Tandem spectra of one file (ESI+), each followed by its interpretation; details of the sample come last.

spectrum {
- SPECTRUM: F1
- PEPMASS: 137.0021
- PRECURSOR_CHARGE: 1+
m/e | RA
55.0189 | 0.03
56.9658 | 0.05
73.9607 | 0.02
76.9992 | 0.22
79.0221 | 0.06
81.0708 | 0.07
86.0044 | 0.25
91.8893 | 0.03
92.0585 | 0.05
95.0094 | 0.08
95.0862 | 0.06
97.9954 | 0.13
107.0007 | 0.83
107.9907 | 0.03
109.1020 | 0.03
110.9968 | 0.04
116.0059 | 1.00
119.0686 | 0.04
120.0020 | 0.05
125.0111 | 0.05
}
Unknown. tR 426 s.

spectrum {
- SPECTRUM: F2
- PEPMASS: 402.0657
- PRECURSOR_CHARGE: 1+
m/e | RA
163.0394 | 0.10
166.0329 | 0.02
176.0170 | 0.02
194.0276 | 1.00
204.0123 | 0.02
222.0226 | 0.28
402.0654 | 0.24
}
Ion formula probably C19H16NO7S+. Confidence 0.80. tR 426 s.
Fragment ions: 402.0654 C19H16NO7S+ (precursor); 222.0226 C10H8NO3S+; 194.0276 C9H8NO2S+; 163.0394 C9H7O3+

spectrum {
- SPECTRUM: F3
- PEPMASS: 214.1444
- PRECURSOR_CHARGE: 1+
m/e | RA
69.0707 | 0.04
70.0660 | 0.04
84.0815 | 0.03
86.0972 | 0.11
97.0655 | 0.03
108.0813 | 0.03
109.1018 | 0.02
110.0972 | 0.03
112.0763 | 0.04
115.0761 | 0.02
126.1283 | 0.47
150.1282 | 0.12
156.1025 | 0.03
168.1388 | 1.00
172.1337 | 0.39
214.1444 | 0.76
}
Likely formula C11H19NO3 ([M+H]+, ion C11H20NO3+). Class: Carboxylic acids and derivatives. Confidence 0.98. tR 428 s.
Possible structures for C11H19NO3 [M+H]+ (probability): 4-methyl-2-[[(Z)-4-oxopent-2-en-2-yl]amino]pentanoic acid, CC(=O)C=C(C)NC(CC(C)C)C(=O)O: 30%; CCC(C)C(NC(C)=CC(C)=O)C(=O)O (in silico): 3%; something else: 67%
Fragment ions: 214.1444 C11H20NO3+ (precursor); 172.1337 C9H18NO2+ loss of C2H2O; 168.1388 C10H18NO+ loss of CH2O2; 150.1282 C10H16N+ loss of CH2O2 + H2O; 126.1283 C8H16N+ loss of C3H4O3; 112.0763 C6H10NO+; 86.0972 C5H12N+; 70.0660 C4H8N+

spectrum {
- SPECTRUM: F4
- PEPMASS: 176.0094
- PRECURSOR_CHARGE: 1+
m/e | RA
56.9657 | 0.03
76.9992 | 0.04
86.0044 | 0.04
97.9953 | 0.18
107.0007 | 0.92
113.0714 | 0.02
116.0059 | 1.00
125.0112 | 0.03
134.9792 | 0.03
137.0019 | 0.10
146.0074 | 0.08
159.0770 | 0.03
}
No annotation. tR 429 s.

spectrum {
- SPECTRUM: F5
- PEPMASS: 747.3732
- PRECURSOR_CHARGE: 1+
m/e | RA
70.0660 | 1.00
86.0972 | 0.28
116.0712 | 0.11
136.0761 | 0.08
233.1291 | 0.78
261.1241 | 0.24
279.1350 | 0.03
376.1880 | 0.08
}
The ion is C39H51N6O9+. Confidence 0.98. tR 441 s.
Fragment ions: 376.1880 C19H26N3O5+; 261.1241 C14H17N2O3+; 233.1291 C13H17N2O2+; 136.0761 C8H10NO+; 116.0712 C5H10NO2+; 86.0972 C5H12N+; 70.0660 C4H8N+

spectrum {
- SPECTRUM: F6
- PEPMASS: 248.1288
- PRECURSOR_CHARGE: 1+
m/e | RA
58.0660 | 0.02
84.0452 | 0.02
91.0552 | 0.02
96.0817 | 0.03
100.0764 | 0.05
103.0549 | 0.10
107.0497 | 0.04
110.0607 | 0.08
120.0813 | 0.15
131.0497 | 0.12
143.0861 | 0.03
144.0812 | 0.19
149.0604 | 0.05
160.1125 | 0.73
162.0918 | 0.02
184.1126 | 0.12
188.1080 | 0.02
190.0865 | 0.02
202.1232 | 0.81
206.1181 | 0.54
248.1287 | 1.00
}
Likely formula C14H17NO3 ([M+H]+, ion C14H18NO3+). Confidence 0.99. tR 446 s.
Possible structures for C14H17NO3 [M+H]+ (probability): 2-(4-oxopent-2-en-2-ylamino)-3-phenylpropanoic acid, CC(=O)C=C(C)NC(Cc1ccccc1)C(=O)O: 44%; something else: 56%
Fragment ions: 248.1287 C14H18NO3+ (precursor); 206.1181 C12H16NO2+ loss of C2H2O; 202.1232 C13H16NO+ loss of CH2O2; 184.1126 C13H14N+ loss of CH2O2 + H2O; 160.1125 C11H14N+ loss of C3H4O3; 149.0604 C9H9O2+ loss of C5H9NO; 144.0812 C10H10N+; 143.0861 C11H11+; 131.0497 C9H7O+; 120.0813 C8H10N+; 110.0607 C6H8NO+; 107.0497 C7H7O+; 103.0549 C8H7+; 100.0764 C5H10NO+; 96.0817 C6H10N+

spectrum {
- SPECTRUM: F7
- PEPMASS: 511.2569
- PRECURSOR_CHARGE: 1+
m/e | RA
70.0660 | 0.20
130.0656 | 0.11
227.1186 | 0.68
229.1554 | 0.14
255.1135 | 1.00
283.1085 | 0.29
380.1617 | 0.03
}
Likely formula C27H34N4O6 ([M+H]+, ion C27H35N4O6+). Confidence 0.96. tR 454 s.
Fragment ions: 283.1085 C16H15N2O3+; 255.1135 C15H15N2O2+; 229.1554 C11H21N2O3+; 227.1186 C14H15N2O+; 130.0656 C9H8N+; 70.0660 C4H8N+

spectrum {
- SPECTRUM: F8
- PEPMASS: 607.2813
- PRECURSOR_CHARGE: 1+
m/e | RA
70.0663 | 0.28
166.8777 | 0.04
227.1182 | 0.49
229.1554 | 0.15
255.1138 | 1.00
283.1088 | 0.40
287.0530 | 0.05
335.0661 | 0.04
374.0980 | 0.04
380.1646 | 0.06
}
Unassigned. tR 455 s.

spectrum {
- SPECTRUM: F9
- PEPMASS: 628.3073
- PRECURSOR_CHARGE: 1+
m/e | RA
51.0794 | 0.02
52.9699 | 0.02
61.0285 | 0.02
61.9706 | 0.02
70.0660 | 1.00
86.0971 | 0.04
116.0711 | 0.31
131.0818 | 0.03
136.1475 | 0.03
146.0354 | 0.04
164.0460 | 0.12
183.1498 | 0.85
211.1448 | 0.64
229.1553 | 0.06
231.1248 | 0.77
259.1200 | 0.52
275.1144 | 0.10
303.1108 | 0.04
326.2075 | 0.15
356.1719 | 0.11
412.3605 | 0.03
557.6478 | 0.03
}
Unassigned. tR 458 s.

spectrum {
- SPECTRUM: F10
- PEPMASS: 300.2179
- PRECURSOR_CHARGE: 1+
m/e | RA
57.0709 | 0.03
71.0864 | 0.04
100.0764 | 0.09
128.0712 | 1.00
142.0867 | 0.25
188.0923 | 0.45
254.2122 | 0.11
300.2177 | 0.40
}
Likely formula C16H29NO4 ([M+H]+, ion C16H30NO4+). Confidence 0.99. tR 460 s.
Possible structures for C16H29NO4 [M+H]+ (probability): 4-(2-ethylhexoxy)-4-oxo-2-pyrrolidin-1-ylbutanoic acid, CCCCC(CC)COC(=O)CC(C(=O)O)N1CCCC1: 22%; CCCCC(CC)COC(=O)CCN1CCCC1C(=O)O (in silico): 8%; something else: 70%
Fragment ions: 300.2177 C16H30NO4+ (precursor); 254.2122 C15H28NO2+ loss of CH2O2; 188.0923 C8H14NO4+; 142.0867 C7H12NO2+; 128.0712 C6H10NO2+; 100.0764 C5H10NO+

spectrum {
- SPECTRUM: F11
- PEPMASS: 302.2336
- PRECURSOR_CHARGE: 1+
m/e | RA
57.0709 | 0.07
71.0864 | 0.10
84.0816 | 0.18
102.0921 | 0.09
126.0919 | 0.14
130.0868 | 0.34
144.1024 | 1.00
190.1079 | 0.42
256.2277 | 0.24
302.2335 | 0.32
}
Likely formula C16H31NO4 ([M+H]+, ion C16H32NO4+). Confidence 0.98. tR 467 s.
Fragment ions: 302.2335 C16H32NO4+ (precursor); 256.2277 C15H30NO2+ loss of CH2O2; 190.1079 C8H16NO4+; 144.1024 C7H14NO2+; 130.0868 C6H12NO2+; 126.0919 C7H12NO+; 102.0921 C5H12NO+; 84.0816 C5H10N+; 71.0864 C5H11+; 57.0709 C4H9+

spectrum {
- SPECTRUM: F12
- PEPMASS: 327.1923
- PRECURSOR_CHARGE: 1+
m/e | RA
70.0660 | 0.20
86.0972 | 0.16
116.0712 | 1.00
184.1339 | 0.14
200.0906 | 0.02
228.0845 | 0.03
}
Likely formula C16H26N2O5 ([M+H]+, ion C16H27N2O5+). Class: Carboxylic acids and derivatives. Confidence 1.00. tR 470 s.
Fragment ions: 184.1339 C10H18NO2+; 116.0712 C5H10NO2+; 86.0972 C5H12N+; 70.0660 C4H8N+

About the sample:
Organism or sample type: Bifidobacterium longum
Instrument: Q Exactive
Method: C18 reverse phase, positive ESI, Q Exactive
Time: 18 h
Treatment: chemical mixture added
Strain: ATCC 15697
Extract: methanol-water 1:1
Project: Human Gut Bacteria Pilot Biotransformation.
Keywords: biotransformation, hamburger
